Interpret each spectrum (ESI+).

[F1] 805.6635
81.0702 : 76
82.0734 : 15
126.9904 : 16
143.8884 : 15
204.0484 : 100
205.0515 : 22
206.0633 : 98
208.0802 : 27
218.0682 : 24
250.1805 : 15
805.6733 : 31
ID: Not annotated. Elutes at 9.1 min. Collision energy 30.

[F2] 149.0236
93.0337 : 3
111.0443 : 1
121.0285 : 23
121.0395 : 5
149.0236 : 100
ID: Ion formula C8H5O3+; adduct and structure open. Elutes at 9.1 min. Collision energy 30.
Assigned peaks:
93.0337: C6H5O+ loss of C2O2
121.0285: C7H5O2+ loss of CO
149.0236: C8H5O3+ (precursor)

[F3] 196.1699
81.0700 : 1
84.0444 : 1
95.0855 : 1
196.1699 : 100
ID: Ion formula C12H22NO+; adduct and structure open. Elutes at 9.1 min. Collision energy 30.
Assigned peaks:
81.0700: C6H9+ loss of C6H13NO
84.0444: C4H6NO+ loss of C8H16
95.0855: C7H11+ loss of C5H11NO
196.1699: C12H22NO+ (precursor)

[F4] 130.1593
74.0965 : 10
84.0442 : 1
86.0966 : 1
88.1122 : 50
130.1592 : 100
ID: Ion formula C8H20N+; adduct and structure open. Likely class: Organonitrogen compounds. Elutes at 9.1 min. Collision energy 30.
Assigned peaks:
74.0965: C4H12N+ loss of C4H8
88.1122: C5H14N+ loss of C3H6
130.1592: C8H20N+ (precursor)

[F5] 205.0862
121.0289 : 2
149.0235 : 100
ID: Ion formula C12H13O3+; adduct and structure open. Elutes at 9.2 min. Collision energy 30.
Assigned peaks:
149.0235: C8H5O3+ loss of C4H8
Possible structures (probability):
4-acetyl-2-prop-2-enoxybenzaldehyde, C=CCOc1cc(C(C)=O)ccc1C=O as [M+H]+, p=0.06
Monobutyl phthalate, CCCCOC(=O)c1ccccc1C(=O)O as [M+H-H2O]+, p=0.04
not listed, p=0.90

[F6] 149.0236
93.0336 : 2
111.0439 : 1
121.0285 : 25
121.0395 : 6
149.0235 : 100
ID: Ion formula C8H5O3+; adduct and structure open. Elutes at 9.2 min. Collision energy 30.
Assigned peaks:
93.0336: C6H5O+ loss of C2O2
121.0285: C7H5O2+ loss of CO
149.0235: C8H5O3+ (precursor)

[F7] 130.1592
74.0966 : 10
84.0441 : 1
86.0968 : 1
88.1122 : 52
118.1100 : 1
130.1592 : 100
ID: Ion formula C8H20N+; adduct and structure open. Elutes at 9.2 min. Collision energy 30.
Assigned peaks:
74.0966: C4H12N+ loss of C4H8
88.1122: C5H14N+ loss of C3H6
130.1592: C8H20N+ (precursor)

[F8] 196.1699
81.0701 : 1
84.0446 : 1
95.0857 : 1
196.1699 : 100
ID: Ion formula C12H22NO+; adduct and structure open. Elutes at 9.2 min. Collision energy 30.
Assigned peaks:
81.0701: C6H9+ loss of C6H13NO
84.0446: C4H6NO+ loss of C8H16
95.0857: C7H11+ loss of C5H11NO
196.1699: C12H22NO+ (precursor)

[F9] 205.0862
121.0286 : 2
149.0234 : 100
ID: Ion formula C12H13O3+; adduct and structure open. Elutes at 9.2 min. Collision energy 30.
Assigned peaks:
149.0234: C8H5O3+ loss of C4H8

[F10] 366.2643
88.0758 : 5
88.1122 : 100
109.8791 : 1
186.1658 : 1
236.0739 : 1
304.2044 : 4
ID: Tentative composition C21H36NO4+. Elutes at 9.2 min. Collision energy 30.
Assigned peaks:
88.0758: C4H10NO+
88.1122: C5H14N+

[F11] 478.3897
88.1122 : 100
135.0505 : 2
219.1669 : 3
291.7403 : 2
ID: Ion formula C29H52NO4+; adduct and structure open. Likely class: Steroids and steroid derivatives. Elutes at 9.2 min. Collision energy 30.
Assigned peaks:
88.1122: C5H14N+

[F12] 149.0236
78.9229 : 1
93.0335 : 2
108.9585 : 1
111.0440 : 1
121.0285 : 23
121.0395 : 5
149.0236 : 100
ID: Ion formula C8H5O3+; adduct and structure open. Elutes at 9.2 min. Collision energy 30.
Assigned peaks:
93.0335: C6H5O+ loss of C2O2
121.0285: C7H5O2+ loss of CO
149.0236: C8H5O3+ (precursor)

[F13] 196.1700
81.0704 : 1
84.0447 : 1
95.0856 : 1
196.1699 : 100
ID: Ion formula C12H22NO+; adduct and structure open. Elutes at 9.2 min. Collision energy 30.
Assigned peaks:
81.0704: C6H9+ loss of C6H13NO
84.0447: C4H6NO+ loss of C8H16
95.0856: C7H11+ loss of C5H11NO
196.1699: C12H22NO+ (precursor)

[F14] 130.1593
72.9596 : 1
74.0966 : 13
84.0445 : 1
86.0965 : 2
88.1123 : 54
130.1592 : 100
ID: Ion formula C8H20N+; adduct and structure open. Likely class: Organonitrogen compounds. Elutes at 9.2 min. Collision energy 30.
Assigned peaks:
74.0966: C4H12N+ loss of C4H8
88.1123: C5H14N+ loss of C3H6
130.1592: C8H20N+ (precursor)

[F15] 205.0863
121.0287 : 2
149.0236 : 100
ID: Ion formula C12H13O3+; adduct and structure open. Elutes at 9.2 min. Collision energy 30.
Assigned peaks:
149.0236: C8H5O3+ loss of C4H8
Possible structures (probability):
4-acetyl-2-prop-2-enoxybenzaldehyde, C=CCOc1cc(C(C)=O)ccc1C=O as [M+H]+, p=0.06
Monobutyl phthalate, CCCCOC(=O)c1ccccc1C(=O)O as [M+H-H2O]+, p=0.04
not listed, p=0.90

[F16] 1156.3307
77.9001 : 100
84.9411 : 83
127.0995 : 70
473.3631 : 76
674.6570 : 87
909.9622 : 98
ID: No confident match or formula. Elutes at 9.2 min. Collision energy 30.

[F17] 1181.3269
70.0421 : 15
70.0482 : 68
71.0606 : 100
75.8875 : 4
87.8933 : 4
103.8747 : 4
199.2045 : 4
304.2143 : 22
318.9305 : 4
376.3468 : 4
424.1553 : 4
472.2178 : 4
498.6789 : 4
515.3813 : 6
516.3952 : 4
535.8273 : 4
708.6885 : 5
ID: No annotation. Elutes at 9.2 min. Collision energy 30.

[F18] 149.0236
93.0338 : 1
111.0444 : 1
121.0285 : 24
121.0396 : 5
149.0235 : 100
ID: Ion formula C8H5O3+; adduct and structure open. Elutes at 9.3 min. Collision energy 30.
Assigned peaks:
93.0338: C6H5O+ loss of C2O2
121.0285: C7H5O2+ loss of CO
149.0235: C8H5O3+ (precursor)

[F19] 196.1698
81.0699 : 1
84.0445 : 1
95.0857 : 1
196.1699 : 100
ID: Ion formula C12H22NO+; adduct and structure open. Elutes at 9.3 min. Collision energy 30.
Assigned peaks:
81.0699: C6H9+ loss of C6H13NO
84.0445: C4H6NO+ loss of C8H16
95.0857: C7H11+ loss of C5H11NO
196.1699: C12H22NO+ (precursor)

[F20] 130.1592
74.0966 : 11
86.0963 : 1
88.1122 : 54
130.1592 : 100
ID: Ion formula C8H20N+; adduct and structure open. Likely class: Organonitrogen compounds. Elutes at 9.3 min. Collision energy 30.
Assigned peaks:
74.0966: C4H12N+ loss of C4H8
88.1122: C5H14N+ loss of C3H6
130.1592: C8H20N+ (precursor)

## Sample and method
Sample origin: Arabidopsis thaliana
MS platform: Thermo Q Exactive HF hybrid Orbitrap
Sample: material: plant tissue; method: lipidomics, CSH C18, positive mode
Data set: Arabidopsis Nit1 knockout metabolomics
Accession: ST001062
